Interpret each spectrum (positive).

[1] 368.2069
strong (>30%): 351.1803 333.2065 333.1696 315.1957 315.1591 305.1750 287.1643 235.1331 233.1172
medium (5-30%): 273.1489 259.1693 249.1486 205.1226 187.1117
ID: C19H30NO6+; most likely C19H26O6 as [M+NH4]+. No structure assigned. Confidence 0.94. Elutes at 481 s.
Peak formulas, by exact mass: 351.1803 C19H27O6+ (loss of NH3); 333.1696 C19H25O5+ (loss of H2O + NH3); 315.1591 C19H23O4+ (loss of 2 H2O + NH3); 305.1750 C18H25O4+ (loss of CH5NO2); 287.1643 C18H23O3+ (loss of CH7NO3); 273.1489 C17H21O3+ (loss of C2H9NO3); 259.1693 C17H23O2+ (loss of C2H7NO4); 249.1486 C15H21O3+ (loss of C4H9NO3); 235.1331 C14H19O3+ (loss of C5H11NO3); 233.1172 C14H17O3+ (loss of C5H13NO3); 205.1226 C13H17O2+ (loss of C6H13NO4); 187.1117 C13H15O+ (loss of C6H15NO5)

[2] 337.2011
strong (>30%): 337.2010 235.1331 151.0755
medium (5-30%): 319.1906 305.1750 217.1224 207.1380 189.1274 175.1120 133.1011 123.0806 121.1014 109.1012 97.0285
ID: Ion formula C19H29O5+; adduct and structure open. Confidence 1.00. Elutes at 482 s.
Peak formulas, by exact mass: 337.2010 precursor; 319.1906 C19H27O4+ (loss of H2O); 305.1750 C18H25O4+ (loss of CH4O); 235.1331 C14H19O3+ (loss of C5H10O2); 217.1224 C14H17O2+ (loss of C5H12O3); 207.1380 C13H19O2+ (loss of C6H10O3); 189.1274 C13H17O+ (loss of C6H12O4); 175.1120 C12H15O+ (loss of C7H14O4); 151.0755 C9H11O2+ (loss of C10H18O3); 133.1011 C10H13+; 123.0806 C8H11O+; 121.1014 C9H13+; 109.1012 C8H13+; 97.0285 C5H5O2+

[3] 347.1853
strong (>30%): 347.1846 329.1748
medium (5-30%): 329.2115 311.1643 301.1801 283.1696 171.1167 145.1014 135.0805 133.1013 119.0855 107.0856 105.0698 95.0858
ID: Ion formula C20H27O5+; adduct and structure open. Confidence 1.00. Elutes at 483 s.
Peak formulas, by exact mass: 347.1846 precursor; 329.1748 C20H25O4+ (loss of H2O); 311.1643 C20H23O3+ (loss of 2 H2O); 301.1801 C19H25O3+ (loss of CH2O2); 283.1696 C19H23O2+ (loss of CH2O2 + H2O); 171.1167 C13H15+ (loss of C7H12O5); 145.1014 C11H13+; 135.0805 C9H11O+; 133.1013 C10H13+; 119.0855 C9H11+; 107.0856 C8H11+; 105.0698 C8H9+; 95.0858 C7H11+

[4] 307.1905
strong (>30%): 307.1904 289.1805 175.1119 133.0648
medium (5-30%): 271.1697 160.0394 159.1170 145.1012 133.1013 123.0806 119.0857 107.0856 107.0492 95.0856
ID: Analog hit: parthenolide | C=C1C(=O)OC2C1CCC(C)=CCCC1(C)OC21 | [M+H]+ | delta +58.0419 | +C3H6O. Ion C18H27O4+, neutral C18H26O4. The link is tentative. Elutes at 484 s.
Peak formulas, by exact mass: 307.1904 precursor; 289.1805 C18H25O3+ (loss of H2O); 271.1697 C18H23O2+ (loss of 2 H2O); 175.1119 C12H15O+ (loss of C6H12O3); 159.1170 C12H15+ (loss of C6H12O4); 145.1012 C11H13+ (loss of C7H14O4); 133.1013 C10H13+ (loss of C8H14O4); 133.0648 C9H9O+ (loss of C9H18O3); 123.0806 C8H11O+ (loss of C10H16O3); 119.0857 C9H11+ (loss of C9H16O4); 107.0856 C8H11+; 95.0856 C7H11+

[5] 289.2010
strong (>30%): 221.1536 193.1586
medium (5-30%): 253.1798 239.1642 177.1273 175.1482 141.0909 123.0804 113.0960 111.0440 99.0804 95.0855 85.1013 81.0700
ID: C15H29O5+; most likely C15H28O5 as [M+H]+. No structure assigned. Confidence 1.00. Elutes at 484 s.
Peak formulas, by exact mass: 253.1798 C15H25O3+ (loss of 2 H2O); 239.1642 C14H23O3+ (loss of CH6O2); 221.1536 C14H21O2+ (loss of CH8O3); 193.1586 C13H21O+ (loss of C2H8O4); 177.1273 C12H17O+ (loss of C3H12O4); 175.1482 C13H19+ (loss of C2H10O5); 141.0909 C8H13O2+ (loss of C7H16O3); 123.0804 C8H11O+ (loss of C7H18O4); 113.0960 C7H13O+ (loss of C8H16O4); 111.0440 C6H7O2+ (loss of C9H22O3); 99.0804 C6H11O+ (loss of C9H18O4); 95.0855 C7H11+ (loss of C8H18O5); 85.1013 C6H13+; 81.0700 C6H9+

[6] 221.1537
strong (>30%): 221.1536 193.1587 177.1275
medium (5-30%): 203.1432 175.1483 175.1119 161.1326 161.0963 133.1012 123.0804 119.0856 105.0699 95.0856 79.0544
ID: Ion formula C14H21O2+; adduct and structure open. Confidence 1.00. Elutes at 484 s.
Peak formulas, by exact mass: 221.1536 precursor; 203.1432 C14H19O+ (loss of H2O); 193.1587 C13H21O+ (loss of CO); 177.1275 C12H17O+ (loss of C2H4O); 175.1483 C13H19+ (loss of CH2O2); 175.1119 C12H15O+ (loss of C2H6O); 161.1326 C12H17+ (loss of C2H4O2); 161.0963 C11H13O+ (loss of C3H8O); 133.1012 C10H13+ (loss of C4H8O2); 123.0804 C8H11O+ (loss of C6H10O); 119.0856 C9H11+ (loss of C5H10O2); 105.0699 C8H9+ (loss of C6H12O2); 95.0856 C7H11+ (loss of C7H10O2); 79.0544 C6H7+ (loss of C8H14O2)

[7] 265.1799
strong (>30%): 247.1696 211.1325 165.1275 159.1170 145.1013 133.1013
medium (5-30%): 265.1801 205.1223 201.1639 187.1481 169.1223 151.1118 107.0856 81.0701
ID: Ion formula C16H25O3+; adduct and structure open. Confidence 0.99. Elutes at 488 s.
Peak formulas, by exact mass: 265.1801 precursor; 247.1696 C16H23O2+ (loss of H2O); 211.1325 C12H19O3+ (loss of C4H6); 205.1223 C13H17O2+ (loss of C3H8O); 201.1639 C15H21+ (loss of CH2O2 + H2O); 187.1481 C14H19+ (loss of C2H6O3); 169.1223 C10H17O2+ (loss of C6H8O); 165.1275 C11H17O+ (loss of C5H8O2); 159.1170 C12H15+ (loss of C4H10O3); 151.1118 C10H15O+ (loss of C6H10O2); 145.1013 C11H13+ (loss of C5H12O3); 133.1013 C10H13+ (loss of C6H12O3); 107.0856 C8H11+ (loss of C8H14O3); 81.0701 C6H9+ (loss of C10H16O3)

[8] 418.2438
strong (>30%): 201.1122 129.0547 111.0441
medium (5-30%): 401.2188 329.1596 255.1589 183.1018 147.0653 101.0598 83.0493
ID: Ion formula C20H36NO8+; adduct and structure open. Confidence 1.00. Elutes at 488 s.
Peak formulas, by exact mass: 329.1596 C16H25O7+ (loss of C4H11NO); 255.1589 C14H23O4+ (loss of C6H13NO4); 201.1122 C10H17O4+; 183.1018 C10H15O3+; 147.0653 C6H11O4+; 129.0547 C6H9O3+; 111.0441 C6H7O2+; 101.0598 C5H9O2+; 83.0493 C5H7O+

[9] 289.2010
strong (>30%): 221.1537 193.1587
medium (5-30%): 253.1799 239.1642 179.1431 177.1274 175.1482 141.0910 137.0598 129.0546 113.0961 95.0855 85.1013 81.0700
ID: C15H29O5+; most likely C15H28O5 as [M+H]+. No structure assigned. Confidence 1.00. Elutes at 490 s.
Peak formulas, by exact mass: 253.1799 C15H25O3+ (loss of 2 H2O); 239.1642 C14H23O3+ (loss of CH6O2); 221.1537 C14H21O2+ (loss of CH8O3); 193.1587 C13H21O+ (loss of C2H8O4); 179.1431 C12H19O+ (loss of C3H10O4); 177.1274 C12H17O+ (loss of C3H12O4); 175.1482 C13H19+ (loss of C2H10O5); 141.0910 C8H13O2+ (loss of C7H16O3); 137.0598 C8H9O2+ (loss of C7H20O3); 129.0546 C6H9O3+ (loss of C9H20O2); 113.0961 C7H13O+ (loss of C8H16O4); 95.0855 C7H11+ (loss of C8H18O5); 85.1013 C6H13+; 81.0700 C6H9+

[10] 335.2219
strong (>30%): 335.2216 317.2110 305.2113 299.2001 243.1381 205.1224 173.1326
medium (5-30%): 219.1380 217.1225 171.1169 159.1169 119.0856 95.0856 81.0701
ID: Ion formula C20H31O4+; adduct and structure open. Confidence 1.00. Elutes at 490 s.
Peak formulas, by exact mass: 335.2216 precursor; 317.2110 C20H29O3+ (loss of H2O); 305.2113 C19H29O3+ (loss of CH2O); 299.2001 C20H27O2+ (loss of 2 H2O); 219.1380 C14H19O2+ (loss of C6H12O2); 217.1225 C14H17O2+ (loss of C6H14O2); 205.1224 C13H17O2+ (loss of C7H14O2); 173.1326 C13H17+ (loss of C7H14O4); 171.1169 C13H15+ (loss of C7H16O4); 159.1169 C12H15+ (loss of C8H16O4); 119.0856 C9H11+; 95.0856 C7H11+; 81.0701 C6H9+

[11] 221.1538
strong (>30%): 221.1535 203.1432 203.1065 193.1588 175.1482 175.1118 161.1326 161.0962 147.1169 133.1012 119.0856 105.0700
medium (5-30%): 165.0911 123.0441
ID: Ion formula C14H21O2+; adduct and structure open. Confidence 1.00. Elutes at 491 s.
Peak formulas, by exact mass: 221.1535 precursor; 203.1432 C14H19O+ (loss of H2O); 193.1588 C13H21O+ (loss of CO); 175.1482 C13H19+ (loss of CH2O2); 175.1118 C12H15O+ (loss of C2H6O); 165.0911 C10H13O2+ (loss of C4H8); 161.1326 C12H17+ (loss of C2H4O2); 161.0962 C11H13O+ (loss of C3H8O); 147.1169 C11H15+ (loss of C3H6O2); 133.1012 C10H13+ (loss of C4H8O2); 123.0441 C7H7O2+ (loss of C7H14); 119.0856 C9H11+ (loss of C5H10O2); 105.0700 C8H9+ (loss of C6H12O2)

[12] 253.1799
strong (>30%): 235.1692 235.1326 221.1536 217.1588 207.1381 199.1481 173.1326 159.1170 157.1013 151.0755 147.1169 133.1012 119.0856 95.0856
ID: Ion formula C15H25O3+; adduct and structure open. Confidence 1.00. Elutes at 492 s.
Peak formulas, by exact mass: 235.1692 C15H23O2+ (loss of H2O); 221.1536 C14H21O2+ (loss of CH4O); 217.1588 C15H21O+ (loss of 2 H2O); 207.1381 C13H19O2+ (loss of C2H6O); 199.1481 C15H19+ (loss of 3 H2O); 173.1326 C13H17+ (loss of C2H8O3); 159.1170 C12H15+ (loss of C3H10O3); 157.1013 C12H13+ (loss of C3H12O3); 151.0755 C9H11O2+ (loss of C6H14O); 147.1169 C11H15+ (loss of C4H10O3); 133.1012 C10H13+ (loss of C5H12O3); 119.0856 C9H11+ (loss of C6H14O3); 95.0856 C7H11+ (loss of C8H14O3)

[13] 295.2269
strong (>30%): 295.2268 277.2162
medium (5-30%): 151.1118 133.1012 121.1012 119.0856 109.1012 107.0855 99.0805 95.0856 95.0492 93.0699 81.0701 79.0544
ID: Ion formula C18H31O3+; adduct and structure open. Confidence 1.00. Elutes at 493 s.
Peak formulas, by exact mass: 295.2268 precursor; 277.2162 C18H29O2+ (loss of H2O); 151.1118 C10H15O+ (loss of C8H16O2); 133.1012 C10H13+ (loss of C8H18O3); 121.1012 C9H13+ (loss of C9H18O3); 119.0856 C9H11+ (loss of C9H20O3); 109.1012 C8H13+ (loss of C10H18O3); 107.0855 C8H11+ (loss of C10H20O3); 99.0805 C6H11O+ (loss of C12H20O2); 95.0856 C7H11+; 95.0492 C6H7O+; 93.0699 C7H9+; 81.0701 C6H9+; 79.0544 C6H7+

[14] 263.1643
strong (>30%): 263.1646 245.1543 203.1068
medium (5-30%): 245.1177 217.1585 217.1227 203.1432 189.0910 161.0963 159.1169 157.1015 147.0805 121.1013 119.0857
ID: Ion formula C16H23O3+; adduct and structure open. Confidence 1.00. Elutes at 495 s.
Peak formulas, by exact mass: 263.1646 precursor; 245.1543 C16H21O2+ (loss of H2O); 217.1585 C15H21O+ (loss of CH2O2); 217.1227 C14H17O2+ (loss of C2H6O); 203.1432 C14H19O+ (loss of C2H4O2); 203.1068 C13H15O2+ (loss of C3H8O); 189.0910 C12H13O2+ (loss of C4H10O); 161.0963 C11H13O+ (loss of C5H10O2); 159.1169 C12H15+ (loss of C4H8O3); 157.1015 C12H13+ (loss of C4H10O3); 147.0805 C10H11O+ (loss of C6H12O2); 121.1013 C9H13+ (loss of C7H10O3); 119.0857 C9H11+ (loss of C7H12O3)

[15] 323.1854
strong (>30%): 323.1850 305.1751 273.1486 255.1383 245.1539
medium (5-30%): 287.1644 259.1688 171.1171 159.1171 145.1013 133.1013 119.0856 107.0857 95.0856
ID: C18H27O5+; most likely C18H26O5 as [M+H]+. No structure assigned. Confidence 0.89. Elutes at 496 s.
Peak formulas, by exact mass: 323.1850 precursor; 305.1751 C18H25O4+ (loss of H2O); 287.1644 C18H23O3+ (loss of 2 H2O); 273.1486 C17H21O3+ (loss of CH6O2); 259.1688 C17H23O2+ (loss of CH2O2 + H2O); 255.1383 C17H19O2+ (loss of CH8O3); 245.1539 C16H21O2+ (loss of C2H6O3); 171.1171 C13H15+ (loss of C5H12O5); 159.1171 C12H15+ (loss of C6H12O5); 145.1013 C11H13+ (loss of C7H14O5); 133.1013 C10H13+ (loss of C8H14O5); 119.0856 C9H11+; 107.0857 C8H11+; 95.0856 C7H11+

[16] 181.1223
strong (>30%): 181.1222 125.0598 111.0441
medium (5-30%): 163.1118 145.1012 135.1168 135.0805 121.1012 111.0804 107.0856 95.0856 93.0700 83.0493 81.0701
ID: Ion formula C11H17O2+; adduct and structure open. Confidence 1.00. Elutes at 496 s.
Peak formulas, by exact mass: 181.1222 precursor; 163.1118 C11H15O+ (loss of H2O); 145.1012 C11H13+ (loss of 2 H2O); 135.1168 C10H15+ (loss of CH2O2); 135.0805 C9H11O+ (loss of C2H6O); 125.0598 C7H9O2+ (loss of C4H8); 121.1012 C9H13+ (loss of C2H4O2); 111.0804 C7H11O+ (loss of C4H6O); 111.0441 C6H7O2+ (loss of C5H10); 107.0856 C8H11+ (loss of C3H6O2); 95.0856 C7H11+ (loss of C4H6O2); 93.0700 C7H9+ (loss of C4H8O2); 83.0493 C5H7O+ (loss of C6H10O); 81.0701 C6H9+ (loss of C5H8O2)

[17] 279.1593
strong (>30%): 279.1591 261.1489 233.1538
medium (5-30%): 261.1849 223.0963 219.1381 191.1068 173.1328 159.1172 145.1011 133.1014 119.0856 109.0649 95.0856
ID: Level 4: C16H23O4+. Elutes at 497 s.
Peak formulas, by exact mass: 279.1591 precursor; 261.1489 C16H21O3+ (loss of H2O); 233.1538 C15H21O2+ (loss of CH2O2); 223.0963 C12H15O4+ (loss of C4H8); 219.1381 C14H19O2+ (loss of C2H4O2); 191.1068 C12H15O2+ (loss of C4H8O2); 173.1328 C13H17+ (loss of C3H6O4); 159.1172 C12H15+ (loss of C4H8O4); 145.1011 C11H13+ (loss of C5H10O4); 133.1014 C10H13+ (loss of C6H10O4); 119.0856 C9H11+ (loss of C7H12O4); 109.0649 C7H9O+ (loss of C9H14O3); 95.0856 C7H11+ (loss of C9H12O4)

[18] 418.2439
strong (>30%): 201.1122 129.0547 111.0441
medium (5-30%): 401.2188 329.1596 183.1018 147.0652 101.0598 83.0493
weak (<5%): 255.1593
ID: Ion formula C20H36NO8+; adduct and structure open. Confidence 1.00. Elutes at 497 s.
Peak formulas, by exact mass: 329.1596 C16H25O7+ (loss of C4H11NO); 255.1593 C14H23O4+ (loss of C6H13NO4); 201.1122 C10H17O4+; 183.1018 C10H15O3+; 147.0652 C6H11O4+; 129.0547 C6H9O3+; 111.0441 C6H7O2+; 101.0598 C5H9O2+; 83.0493 C5H7O+

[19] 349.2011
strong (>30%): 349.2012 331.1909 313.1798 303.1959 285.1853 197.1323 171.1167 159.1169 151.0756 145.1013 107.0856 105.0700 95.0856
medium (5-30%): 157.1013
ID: C20H29O5+; most likely C20H28O5 as [M+H]+. No structure assigned. Confidence 0.88. Elutes at 498 s.
Peak formulas, by exact mass: 349.2012 precursor; 331.1909 C20H27O4+ (loss of H2O); 313.1798 C20H25O3+ (loss of 2 H2O); 303.1959 C19H27O3+ (loss of CH2O2); 285.1853 C19H25O2+ (loss of CH2O2 + H2O); 197.1323 C15H17+ (loss of C5H12O5); 171.1167 C13H15+ (loss of C7H14O5); 159.1169 C12H15+ (loss of C8H14O5); 157.1013 C12H13+ (loss of C8H16O5); 151.0756 C9H11O2+ (loss of C11H18O3); 145.1013 C11H13+; 107.0856 C8H11+; 105.0700 C8H9+; 95.0856 C7H11+

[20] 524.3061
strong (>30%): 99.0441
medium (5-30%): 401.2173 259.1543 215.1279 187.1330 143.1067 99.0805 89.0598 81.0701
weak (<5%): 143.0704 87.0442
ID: C24H46NO11+; most likely C24H42O11 as [M+NH4]+. No structure assigned. Confidence 0.94. Elutes at 499 s.
Peak formulas, by exact mass: 259.1543 C13H23O5+; 215.1279 C11H19O4+; 187.1330 C10H19O3+; 143.1067 C8H15O2+; 143.0704 C7H11O3+; 99.0805 C6H11O+; 99.0441 C5H7O2+; 89.0598 C4H9O2+; 87.0442 C4H7O2+; 81.0701 C6H9+

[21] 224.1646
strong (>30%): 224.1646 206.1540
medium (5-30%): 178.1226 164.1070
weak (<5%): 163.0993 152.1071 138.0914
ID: C13H22NO2+; most likely C13H21NO2 as [M+H]+. No structure assigned. Confidence 0.86. Elutes at 500 s.
Peak formulas, by exact mass: 224.1646 precursor; 206.1540 C13H20NO+ (loss of H2O); 178.1226 C11H16NO+ (loss of C2H6O); 164.1070 C10H14NO+ (loss of C3H8O); 152.1071 C9H14NO+ (loss of C4H8O); 138.0914 C8H12NO+ (loss of C5H10O)

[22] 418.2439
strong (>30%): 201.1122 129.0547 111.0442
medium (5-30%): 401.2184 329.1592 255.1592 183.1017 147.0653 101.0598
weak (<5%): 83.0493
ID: Ion formula C20H36NO8+; adduct and structure open. Confidence 1.00. Elutes at 503 s.
Peak formulas, by exact mass: 329.1592 C16H25O7+ (loss of C4H11NO); 255.1592 C14H23O4+ (loss of C6H13NO4); 201.1122 C10H17O4+; 183.1017 C10H15O3+; 147.0653 C6H11O4+; 129.0547 C6H9O3+; 111.0442 C6H7O2+; 101.0598 C5H9O2+; 83.0493 C5H7O+

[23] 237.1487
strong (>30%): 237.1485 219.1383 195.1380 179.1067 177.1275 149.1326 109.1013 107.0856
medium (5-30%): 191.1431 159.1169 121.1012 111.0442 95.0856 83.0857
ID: C14H21O3+; most likely C14H20O3 as [M+H]+. No structure assigned. Confidence 0.78. Elutes at 503 s.
Peak formulas, by exact mass: 237.1485 precursor; 219.1383 C14H19O2+ (loss of H2O); 195.1380 C12H19O2+ (loss of C2H2O); 191.1431 C13H19O+ (loss of CH2O2); 179.1067 C11H15O2+ (loss of C3H6O); 177.1275 C12H17O+ (loss of C2H4O2); 159.1169 C12H15+ (loss of C2H6O3); 149.1326 C11H17+ (loss of C3H4O3); 121.1012 C9H13+ (loss of C5H8O3); 111.0442 C6H7O2+ (loss of C8H14O); 109.1013 C8H13+ (loss of C6H8O3); 107.0856 C8H11+ (loss of C6H10O3); 95.0856 C7H11+ (loss of C7H10O3); 83.0857 C6H11+ (loss of C8H10O3)

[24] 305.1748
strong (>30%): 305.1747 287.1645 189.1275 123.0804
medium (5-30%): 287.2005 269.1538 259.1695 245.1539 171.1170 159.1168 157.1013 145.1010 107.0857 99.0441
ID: Ion formula C18H25O4+; adduct and structure open. Confidence 1.00. Elutes at 504 s.
Peak formulas, by exact mass: 305.1747 precursor; 287.1645 C18H23O3+ (loss of H2O); 269.1538 C18H21O2+ (loss of 2 H2O); 259.1695 C17H23O2+ (loss of CH2O2); 245.1539 C16H21O2+ (loss of C2H4O2); 189.1275 C13H17O+ (loss of C5H8O3); 171.1170 C13H15+ (loss of C5H10O4); 159.1168 C12H15+ (loss of C6H10O4); 157.1013 C12H13+ (loss of C6H12O4); 145.1010 C11H13+ (loss of C7H12O4); 123.0804 C8H11O+ (loss of C10H14O3); 107.0857 C8H11+ (loss of C10H14O4); 99.0441 C5H7O2+

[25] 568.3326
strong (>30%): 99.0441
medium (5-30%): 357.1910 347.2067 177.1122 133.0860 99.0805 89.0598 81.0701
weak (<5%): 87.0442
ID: C26H50NO12+; most likely C26H46O12 as [M+NH4]+. No structure assigned. Confidence 0.98. Elutes at 507 s.
Peak formulas, by exact mass: 347.2067 C17H31O7+; 177.1122 C8H17O4+; 133.0860 C6H13O3+; 99.0805 C6H11O+; 99.0441 C5H7O2+; 89.0598 C4H9O2+; 87.0442 C4H7O2+; 81.0701 C6H9+

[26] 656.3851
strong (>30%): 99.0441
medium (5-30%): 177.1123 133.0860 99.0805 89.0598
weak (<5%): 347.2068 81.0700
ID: C30H58NO14+; most likely C30H54O14 as [M+NH4]+. No structure assigned. Confidence 0.99. Elutes at 508 s.
Peak formulas, by exact mass: 347.2068 C17H31O7+; 177.1123 C8H17O4+; 133.0860 C6H13O3+; 99.0805 C6H11O+; 99.0441 C5H7O2+; 89.0598 C4H9O2+; 81.0700 C6H9+

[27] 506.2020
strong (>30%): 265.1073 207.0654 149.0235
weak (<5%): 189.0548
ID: C25H32NO10+; most likely C25H28O10 as [M+NH4]+. No structure assigned. Class: Carboxylic acids and derivatives. Confidence 0.96. Elutes at 509 s.
Peak formulas, by exact mass: 265.1073 C14H17O5+; 207.0654 C11H11O4+; 189.0548 C11H9O3+; 149.0235 C8H5O3+
Candidates for C25H28O10 [M+NH4]+, with the chance of each: 6% CC(O)COC(=O)c1ccc(C(=O)OCC(C)OC(=O)c2ccc(C(=O)OCC(C)O)cc2)cc1; 4% CC(O)COC(=O)c1ccccc1C(=O)OCC(C)OC(=O)c1ccccc1C(=O)OCC(C)O (in silico); 90% something else

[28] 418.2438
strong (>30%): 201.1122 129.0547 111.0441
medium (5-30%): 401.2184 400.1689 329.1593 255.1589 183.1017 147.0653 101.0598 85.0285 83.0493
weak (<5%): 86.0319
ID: Ion formula C20H36NO8+; adduct and structure open. Confidence 1.00. Elutes at 509 s.
Peak formulas, by exact mass: 329.1593 C16H25O7+ (loss of C4H11NO); 255.1589 C14H23O4+ (loss of C6H13NO4); 201.1122 C10H17O4+; 183.1017 C10H15O3+; 147.0653 C6H11O4+; 129.0547 C6H9O3+; 111.0441 C6H7O2+; 101.0598 C5H9O2+; 85.0285 C4H5O2+; 83.0493 C5H7O+

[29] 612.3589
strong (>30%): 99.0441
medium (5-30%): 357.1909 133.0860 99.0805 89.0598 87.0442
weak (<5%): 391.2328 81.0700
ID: C28H54NO13+; most likely C28H50O13 as [M+NH4]+. No structure assigned. Class: Carboxylic acids and derivatives. Confidence 0.99. Elutes at 511 s.
Peak formulas, by exact mass: 391.2328 C19H35O8+; 133.0860 C6H13O3+; 99.0805 C6H11O+; 99.0441 C5H7O2+; 89.0598 C4H9O2+; 87.0442 C4H7O2+; 81.0700 C6H9+

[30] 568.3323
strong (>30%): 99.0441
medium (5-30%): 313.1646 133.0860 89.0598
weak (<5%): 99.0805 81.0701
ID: C26H50NO12+; most likely C26H46O12 as [M+NH4]+. No structure assigned. Confidence 0.95. Elutes at 513 s.
Peak formulas, by exact mass: 133.0860 C6H13O3+; 99.0805 C6H11O+; 99.0441 C5H7O2+; 89.0598 C4H9O2+; 81.0701 C6H9+

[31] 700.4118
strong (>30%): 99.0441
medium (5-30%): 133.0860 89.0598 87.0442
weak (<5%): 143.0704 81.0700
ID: C32H62NO15+; most likely C32H58O15 as [M+NH4]+. No structure assigned. Class: Carboxylic acids and derivatives. Confidence 0.99. Elutes at 515 s.
Peak formulas, by exact mass: 143.0704 C7H11O3+; 133.0860 C6H13O3+; 99.0441 C5H7O2+; 89.0598 C4H9O2+; 87.0442 C4H7O2+; 81.0700 C6H9+

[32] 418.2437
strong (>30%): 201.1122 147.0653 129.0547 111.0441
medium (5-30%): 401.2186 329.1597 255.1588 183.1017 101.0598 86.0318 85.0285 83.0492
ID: Ion formula C20H36NO8+; adduct and structure open. Confidence 1.00. Elutes at 515 s.
Peak formulas, by exact mass: 329.1597 C16H25O7+ (loss of C4H11NO); 255.1588 C14H23O4+ (loss of C6H13NO4); 201.1122 C10H17O4+; 183.1017 C10H15O3+; 147.0653 C6H11O4+; 129.0547 C6H9O3+; 111.0441 C6H7O2+; 101.0598 C5H9O2+; 85.0285 C4H5O2+; 83.0492 C5H7O+

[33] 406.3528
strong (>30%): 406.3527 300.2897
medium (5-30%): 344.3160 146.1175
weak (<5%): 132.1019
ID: Ion formula C22H48NO5+; adduct and structure open. Class: Organonitrogen compounds. Confidence 0.99. Elutes at 519 s.
Peak formulas, by exact mass: 406.3527 precursor; 344.3160 C20H42NO3+ (loss of C2H6O2); 300.2897 C18H38NO2+ (loss of C4H10O3); 146.1175 C7H16NO2+; 132.1019 C6H14NO2+

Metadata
Source given for the study: environmental samples
Acquired on: Q Exactive
Study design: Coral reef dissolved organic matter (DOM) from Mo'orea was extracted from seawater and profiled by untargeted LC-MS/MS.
Method: Q Exactive LC-MS/MS, PPL extract
Setting: coral reef, Mo'orea
Material: seawater DOM (PPL extract)
Project: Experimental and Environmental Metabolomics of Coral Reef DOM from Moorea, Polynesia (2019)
